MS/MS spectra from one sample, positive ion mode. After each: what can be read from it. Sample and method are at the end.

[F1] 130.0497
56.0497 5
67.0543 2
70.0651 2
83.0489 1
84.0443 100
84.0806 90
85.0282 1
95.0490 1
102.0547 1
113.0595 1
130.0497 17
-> Ion formula C5H8NO3+; adduct and structure open. Possibly formed in the source. Confidence 0.99. Elutes at 0.4 min.
Annotated peaks: 130.0497: precursor; 84.0443: C4H6NO+; 56.0497: C3H6N+

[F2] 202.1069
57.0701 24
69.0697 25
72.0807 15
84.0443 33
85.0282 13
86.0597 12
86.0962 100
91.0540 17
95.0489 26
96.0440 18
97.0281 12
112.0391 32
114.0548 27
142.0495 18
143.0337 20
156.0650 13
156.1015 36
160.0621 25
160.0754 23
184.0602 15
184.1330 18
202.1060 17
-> Ion formula C9H16NO4+; adduct and structure open. Confidence 0.99. Elutes at 0.2 min.
Annotated peaks: 202.1060: precursor; 156.1015: C8H14NO2+; 156.0650: C7H10NO3+; 143.0337: C6H7O4+; 142.0495: C6H8NO3+; 114.0548: C5H8NO2+; 112.0391: C5H6NO2+; 97.0281: C5H5O2+; 96.0440: C5H6NO+; 95.0489: C6H7O+; 91.0540: C7H7+; 86.0962: C5H12N+; 86.0597: C4H8NO+; 85.0282: C4H5O2+; 84.0443: C4H6NO+; 72.0807: C4H10N+; 69.0697: C5H9+; 57.0701: C4H9+

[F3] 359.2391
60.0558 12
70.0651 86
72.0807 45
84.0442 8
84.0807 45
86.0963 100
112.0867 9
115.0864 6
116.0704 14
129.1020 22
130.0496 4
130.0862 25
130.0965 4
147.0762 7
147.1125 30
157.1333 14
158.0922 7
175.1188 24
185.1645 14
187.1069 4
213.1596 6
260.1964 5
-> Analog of leucylisoleucylarginine (CCC(C)C(NC(=O)C(N)CC(C)C)C(=O)NC(CCCN=C(N)N)C(=O)O); mass difference -42.0470, -C3H6. (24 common, 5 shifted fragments) Formula C15H30N6O4, [M+H]+. The formula is firmer than the structure. Elutes at 0.4 min.
Annotated peaks: 187.1069: C8H15N2O3+; 175.1188: C6H15N4O2+; 158.0922: C6H12N3O2+; 157.1333: C8H17N2O+; 147.1125: C6H15N2O2+; 130.0965: C5H12N3O+; 130.0862: C6H12NO2+; 130.0496: C5H8NO3+; 129.1020: C6H13N2O+; 116.0704: C5H10NO2+; 115.0864: C5H11N2O+; 112.0867: C5H10N3+; 86.0963: C5H12N+; 84.0807: C5H10N+; 84.0442: C4H6NO+; 72.0807: C4H10N+; 70.0651: C4H8N+

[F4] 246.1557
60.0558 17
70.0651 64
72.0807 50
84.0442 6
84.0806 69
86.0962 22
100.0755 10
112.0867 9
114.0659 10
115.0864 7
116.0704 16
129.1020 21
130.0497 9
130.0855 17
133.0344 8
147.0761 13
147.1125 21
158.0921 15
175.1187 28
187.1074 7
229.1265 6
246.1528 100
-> Unassigned. Elutes at 0.3 min.

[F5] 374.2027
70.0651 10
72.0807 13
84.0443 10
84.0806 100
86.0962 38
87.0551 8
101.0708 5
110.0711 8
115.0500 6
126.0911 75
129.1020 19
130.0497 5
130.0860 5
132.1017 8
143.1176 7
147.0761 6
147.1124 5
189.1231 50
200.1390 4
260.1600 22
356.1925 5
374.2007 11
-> Ion C15H28N5O6+, likely [M+H]+ of C15H27N5O6; structure open. Confidence 0.97. Elutes at 0.5 min.
Annotated peaks: 374.2007: precursor; 356.1925: C15H26N5O5+; 260.1600: C11H22N3O4+; 200.1390: C9H18N3O2+; 189.1231: C8H17N2O3+; 147.1124: C6H15N2O2+; 147.0761: C5H11N2O3+; 143.1176: C7H15N2O+; 132.1017: C6H14NO2+; 130.0860: C6H12NO2+; 130.0497: C5H8NO3+; 129.1020: C6H13N2O+; 126.0911: C7H12NO+; 115.0500: C4H7N2O2+; 110.0711: C5H8N3+; 101.0708: C4H9N2O+; 87.0551: C3H7N2O+; 86.0962: C5H12N+; 84.0806: C5H10N+; 84.0443: C4H6NO+; 72.0807: C4H10N+; 70.0651: C4H8N+

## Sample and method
Source: Mus musculus
Mass spectrometer: Q Exactive
Run details: time: 89 days; health: Chagas disease (infected); stomach position: left; method: C8 reverse phase, positive ESI, Q Exactive Plus, ddMS2; material: stomach tissue
Project: Mice GIMap Stomach Positive
